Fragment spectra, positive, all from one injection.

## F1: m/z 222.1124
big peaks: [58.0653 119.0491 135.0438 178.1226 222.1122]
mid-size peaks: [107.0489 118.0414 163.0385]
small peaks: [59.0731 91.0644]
The ion is C12H16NO3+. Estimated probability 1.00. RT 351 s.
Peak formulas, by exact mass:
m/z 58.0653 C3H8N+
m/z 107.0489 C7H7O+
m/z 118.0414 C8H6O+•
m/z 119.0491 C8H7O+
m/z 135.0438 C8H7O2+ (loss of C4H9NO)
m/z 163.0385 C9H7O3+ (loss of C3H9N)
m/z 178.1226 C11H16NO+ (loss of CO2)
m/z 222.1122 C12H16NO3+ (precursor)

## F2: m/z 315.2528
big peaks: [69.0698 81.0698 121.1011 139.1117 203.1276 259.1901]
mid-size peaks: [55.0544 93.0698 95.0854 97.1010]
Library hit: Dibutyl sebacate; C18H34O4; [M+H]+; CCCCOC(=O)CCCCCCCCC(=O)OCCCC. RT 352 s.
Peak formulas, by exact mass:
m/z 55.0544 C4H7+
m/z 69.0698 C5H9+
m/z 81.0698 C6H9+
m/z 93.0698 C7H9+
m/z 95.0854 C7H11+
m/z 97.1010 C7H13+
m/z 121.1011 C9H13+
m/z 139.1117 C9H15O+
m/z 203.1276 C10H19O4+
m/z 259.1901 C14H27O4+ (loss of C4H8)

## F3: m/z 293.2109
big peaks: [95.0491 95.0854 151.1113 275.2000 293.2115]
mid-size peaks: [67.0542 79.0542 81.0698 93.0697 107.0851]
The ion is C18H29O3+. Estimated probability 1.00. RT 352 s.
Peak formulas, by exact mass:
m/z 67.0542 C5H7+
m/z 79.0542 C6H7+
m/z 81.0698 C6H9+
m/z 93.0697 C7H9+
m/z 95.0491 C6H7O+
m/z 95.0854 C7H11+
m/z 107.0851 C8H11+
m/z 151.1113 C10H15O+
m/z 275.2000 C18H27O2+ (loss of H2O)
m/z 293.2115 C18H29O3+ (precursor)

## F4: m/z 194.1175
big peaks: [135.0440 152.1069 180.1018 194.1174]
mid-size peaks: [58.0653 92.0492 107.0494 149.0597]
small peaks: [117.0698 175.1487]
The ion is C11H16NO2+. Estimated probability 1.00. RT 353 s.
Peak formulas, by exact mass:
m/z 58.0653 C3H8N+
m/z 92.0492 C6H6N+
m/z 107.0494 C7H7O+ (loss of C4H9NO)
m/z 117.0698 C9H9+ (loss of C2H7NO2)
m/z 135.0440 C8H7O2+ (loss of C3H9N)
m/z 149.0597 C9H9O2+ (loss of C2H7N)
m/z 152.1069 C9H14NO+ (loss of C2H2O)
m/z 180.1018 C10H14NO2+ (loss of CH2)
m/z 194.1174 C11H16NO2+ (precursor)

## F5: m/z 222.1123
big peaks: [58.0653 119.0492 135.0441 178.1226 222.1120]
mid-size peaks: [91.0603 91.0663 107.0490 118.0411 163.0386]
The ion is C12H16NO3+. Estimated probability 1.00. RT 355 s.
Peak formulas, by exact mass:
m/z 58.0653 C3H8N+
m/z 107.0490 C7H7O+
m/z 118.0411 C8H6O+•
m/z 119.0492 C8H7O+
m/z 135.0441 C8H7O2+ (loss of C4H9NO)
m/z 163.0386 C9H7O3+ (loss of C3H9N)
m/z 178.1226 C11H16NO+ (loss of CO2)
m/z 222.1120 C12H16NO3+ (precursor)

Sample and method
Sample origin: Mus musculus
Acquired on: Q Exactive
Preparation in this study: Tissue and feces homogenized in PBS, extracted with cold 70% methanol, diluted 1:1 with internal standard; C18 UPLC (12 min gradient), Q Exactive positive mode data-dependent MS/MS.
Study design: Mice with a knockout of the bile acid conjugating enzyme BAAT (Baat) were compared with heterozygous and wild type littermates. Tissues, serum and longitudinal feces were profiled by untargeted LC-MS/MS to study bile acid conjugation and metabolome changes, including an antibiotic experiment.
Genotype: heterozygous Baat knockout
Extract: 70% methanol
Material: feces
Study: BAAT knockout mouse metabolome
Accession: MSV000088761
